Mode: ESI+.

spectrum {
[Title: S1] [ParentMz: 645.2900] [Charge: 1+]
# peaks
89.060(784)
108.081(1215) <C7H10N+>
136.076(748) <C8H10NO+>
150.092(2478) <C9H12NO+>
164.071(5309) <C9H10NO2+>
182.081(4981) <C9H12NO3+>
204.066(10000) <C11H10NO3+>
299.138(614) <C17H19N2O3+>
309.124(4336) <C18H17N2O3+>
327.133(2084) <C18H19N2O4+>
341.151(1826) <C19H21N2O4+>
419.156(595) <C19H23N4O7+>
464.183(881) <C25H26N3O6+ (C10H15NO2 lost)>
577.171(674)
}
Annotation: Ion C35H41N4O8+, likely [M+H]+ of C35H40N4O8; structure open. Class: Tetrapyrroles and derivatives. Retention 481 s.
Structure candidates for C35H40N4O8 [M+H]+, most likely first: CCc1c(Cc2[nH]c3c(c2C)C(=O)C(C(=O)OC)C3c2[nH]c(CC3NC(=O)C(C4CO4)=C3C)c(C)c2CCC(=O)O)[nH]c(C=O)c1C (in silico) 0.13; C=CC1=C(C)C(Cc2[nH]c(C3c4[nH]c(Cc5[nH]c(C=O)c(C)c5CCO)c(C)c4C(=O)C3C(=O)OC)c(CCC(=O)O)c2C)NC1=O 0.09; other 0.78

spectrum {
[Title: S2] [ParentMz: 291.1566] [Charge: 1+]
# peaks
81.070(338) <C6H9+>
123.081(315) <C8H11O+ (C7H13NaO3 lost)>
135.042(473) <C6H8NaO2+ (C9H16O2 lost)>
145.101(317) <C11H13+ (C4H11NaO4 lost)>
149.094(547) <C8H14NaO+ (C7H10O3 lost)>
151.076(471) <C9H11O2+ (C6H13NaO2 lost)>
179.105(2020) <C9H16NaO2+ (C6H8O2 lost)>
189.127(349) <C13H17O+ (C2H7NaO3 lost)>
207.138(420) <C13H19O2+ (C2H5NaO2 lost)>
221.115(335) <C11H18NaO3+ (C4H6O lost)>
231.139(360) <C15H19O2+ (H5NaO2 lost)>
250.112(452)
273.148(485)
291.157(10000) <C15H24NaO4+ precursor>
}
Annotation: The ion is C15H24NaO4+. Retention 472 s.

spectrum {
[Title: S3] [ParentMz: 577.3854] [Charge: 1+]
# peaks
87.044(6045) <C4H7O2+>
89.060(1357)
91.054(3687) <C7H7+>
113.060(287) <C6H9O2+>
117.055(5620) <C5H9O3+>
131.070(969) <C6H11O3+>
133.086(329)
170.155(1114) <C10H20NO+>
175.097(309) <C8H15O4+>
437.300(902) <C24H41N2O5+ (C8H12O2 lost)>
447.348(276) <C28H47O4+ (C4H6N2O3 lost)>
541.362(326)
559.377(3335) <C32H51N2O6+ (H2O lost)>
577.385(10000) <C32H53N2O7+ precursor>
}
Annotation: Best formula C32H52N2O7 as [M+H]+; not identified further. Retention 478 s.

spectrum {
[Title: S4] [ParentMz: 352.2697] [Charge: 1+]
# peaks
81.070(2273) <C6H9+>
85.065(4639) <C5H9O+>
87.081(2686) <C5H11O+>
99.080(3445) <C6H11O+>
101.060(4822) <C5H9O2+>
103.075(2312) <C5H11O2+>
112.112(656)
115.076(1318) <C6H11O2+>
143.107(10000) <C8H15O2+>
157.123(4348) <C9H17O2+ (C8H21NO4 lost)>
161.118(645) <C8H17O3+ (C9H21NO3 lost)>
201.148(2268)
317.175(723)
335.242(2505)
}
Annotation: Ion C17H38NO6+, likely [M+NH4]+ of C17H34O6; structure open. Class: Organooxygen compounds. Retention 446 s.

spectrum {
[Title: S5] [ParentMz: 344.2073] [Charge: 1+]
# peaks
91.054(1575) <C7H7+>
99.081(5132) <C6H11O+>
117.055(504) <C5H9O3+>
137.096(748) <C9H13O+>
165.091(10000) <C10H13O2+ (C7H17NO4 lost)>
179.106(898) <C11H15O2+ (C6H15NO4 lost)>
193.087(605)
207.102(2166)
209.155(399)
211.097(4734) <C11H15O4+ (C6H15NO2 lost)>
225.113(2742) <C12H17O4+ (C5H13NO2 lost)>
253.107(1124)
309.170(2598) <C17H25O5+ (H2O + NH3 lost)>
327.180(1724) <C17H27O6+ (NH3 lost)>
}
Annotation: Ion C17H30NO6+, likely [M+NH4]+ of C17H26O6; structure open. Retention 468 s.

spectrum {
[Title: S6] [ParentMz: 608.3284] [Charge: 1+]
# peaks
87.044(244)
89.060(621) <C4H9O2+>
91.055(1328) <C7H7+>
105.034(1302) <C7H5O+>
117.055(3423) <C5H9O3+>
133.087(381)
140.068(229)
149.060(10000) <C9H9O2+>
193.086(235)
}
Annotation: Ion C28H50NO13+, likely [M+NH4]+ of C28H46O13; structure open. Class: Benzene and substituted derivatives. Retention 484 s.
Structure candidates for C28H46O13 [M+NH4]+, most likely first: COC(=O)COCCOCCOCCOCCOCCOCCOCCOCCOCCOC(=O)c1ccccc1 0.45; O=C(O)CCOCCOCCOCCOCCOCCOCCOCCOCCOCCOC(=O)c1ccccc1 0.07; COC(=O)COCCOCCOCCOCCOCCOCCOCCOCCOCCOc1ccc(C=O)cc1 0.04; other 0.44

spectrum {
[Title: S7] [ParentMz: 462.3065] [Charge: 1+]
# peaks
87.044(2830) <C4H7O2+>
89.060(1609) <C4H9O2+>
91.054(10000) <C7H7+>
101.060(587) <C5H9O2+>
115.076(1129) <C6H11O2+>
119.086(263)
131.071(1141) <C6H11O3+>
133.086(1317) <C6H13O3+>
151.097(737) <C6H15O4+>
175.097(333)
239.149(280)
329.196(961) <C17H29O6+ (C6H15NO2 lost)>
387.238(230)
447.345(261)
}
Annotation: Ion C23H44NO8+, likely [M+NH4]+ of C23H40O8; structure open. Class: Benzene and substituted derivatives. Retention 462 s.

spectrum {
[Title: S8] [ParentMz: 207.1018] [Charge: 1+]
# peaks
91.054(535) <C7H7+ (C5H8O3 lost)>
93.070(565) <C7H9+ (C5H6O3 lost)>
105.070(934) <C8H9+ (C4H6O3 lost)>
119.086(1356) <C9H11+ (C3H4O3 lost)>
133.065(531) <C9H9O+ (C3H6O2 lost)>
133.101(822) <C10H13+ (C2H2O3 lost)>
147.081(991) <C10H11O+ (C2H4O2 lost)>
147.117(527)
161.096(1077) <C11H13O+ (CH2O2 lost)>
161.133(553)
179.071(520) <C10H11O3+ (C2H4 lost)>
189.091(10000) <C12H13O2+ (H2O lost)>
189.164(814)
207.102(4988) <C12H15O3+ precursor>
}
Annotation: The ion is C12H15O3+. May be an in-source fragment. Possibly an in-source product of S5. Retention 464 s.

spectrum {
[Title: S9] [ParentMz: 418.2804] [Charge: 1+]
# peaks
87.044(1514) <C4H7O2+>
89.060(1122) <C4H9O2+>
91.054(10000) <C7H7+>
101.060(382)
107.070(753) <C4H11O3+>
115.076(1085) <C6H11O2+>
131.071(303)
133.086(363)
149.060(441) <C9H9O2+>
175.097(565) <C8H15O4+>
177.112(239)
285.170(748) <C15H25O5+ (C6H15NO2 lost)>
343.213(274)
401.254(312)
}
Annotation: Ion C21H40NO7+, likely [M+NH4]+ of C21H36O7; structure open. Class: Benzene and substituted derivatives. Retention 458 s.

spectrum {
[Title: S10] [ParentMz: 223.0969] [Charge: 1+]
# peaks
93.070(670) <C7H9+ (C5H6O4 lost)>
95.086(944) <C7H11+ (C5H4O4 lost)>
107.086(1478) <C8H11+ (C4H4O4 lost)>
121.101(956) <C9H13+ (C3H2O4 lost)>
123.081(822) <C8H11O+ (C4H4O3 lost)>
135.117(1604) <C10H15+ (C2O4 lost)>
145.102(735) <C11H13+ (CH2O4 lost)>
147.117(820)
149.024(10000) <C8H5O3+ (C4H10O lost)>
149.096(736) <C10H13O+ (C2H2O3 lost)>
163.112(1320)
177.128(730)
205.123(750)
205.159(1902)
}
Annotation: The ion is C12H15O4+. Class: Benzene and substituted derivatives. Retention 479 s.

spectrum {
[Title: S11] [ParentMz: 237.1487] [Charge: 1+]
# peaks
107.086(2539) <C8H11+ (C6H10O3 lost)>
109.101(1840) <C8H13+ (C6H8O3 lost)>
119.086(1927) <C9H11+ (C5H10O3 lost)>
121.101(2008) <C9H13+ (C5H8O3 lost)>
131.086(1694) <C10H11+ (C4H10O3 lost)>
133.101(1884) <C10H13+ (C4H8O3 lost)>
135.081(2461) <C9H11O+ (C5H10O2 lost)>
145.101(1755) <C11H13+ (C3H8O3 lost)>
159.117(2913) <C12H15+ (C2H6O3 lost)>
173.133(2549) <C13H17+ (CH2O2 + H2O lost)>
177.128(3765) <C12H17O+ (C2H4O2 lost)>
191.143(5386) <C13H19O+ (CH2O2 lost)>
219.139(5073) <C14H19O2+ (H2O lost)>
237.149(10000) <C14H21O3+ precursor>
}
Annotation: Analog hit: parthenolide | C=C1C(=O)OC2C1CCC(C)=CCCC1(C)OC21 | [M+H]+ | delta -12.0000 | -C. Ion C14H21O3+, neutral C14H20O3. The formula is firmer than the structure. Retention 448 s.

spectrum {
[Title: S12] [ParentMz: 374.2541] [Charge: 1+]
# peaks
87.044(1818) <C4H7O2+>
89.060(350)
91.054(10000) <C7H7+>
101.060(288)
115.075(1010) <C6H11O2+>
119.085(280)
131.070(894) <C6H11O3+>
131.085(361)
133.086(302)
241.144(483) <C13H21O4+ (C6H15NO2 lost)>
299.185(222)
333.167(285)
357.230(488)
}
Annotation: The ion is C19H36NO6+. Class: Benzene and substituted derivatives. Retention 452 s.

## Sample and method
Source: Pseudo-nitzschia delicatissima
Instrument: Q-Exactive
This injection: extract: filtered (DOM); material: culture dissolved organic matter
Data set: Pseudonitzschia Metabolomes
Keywords: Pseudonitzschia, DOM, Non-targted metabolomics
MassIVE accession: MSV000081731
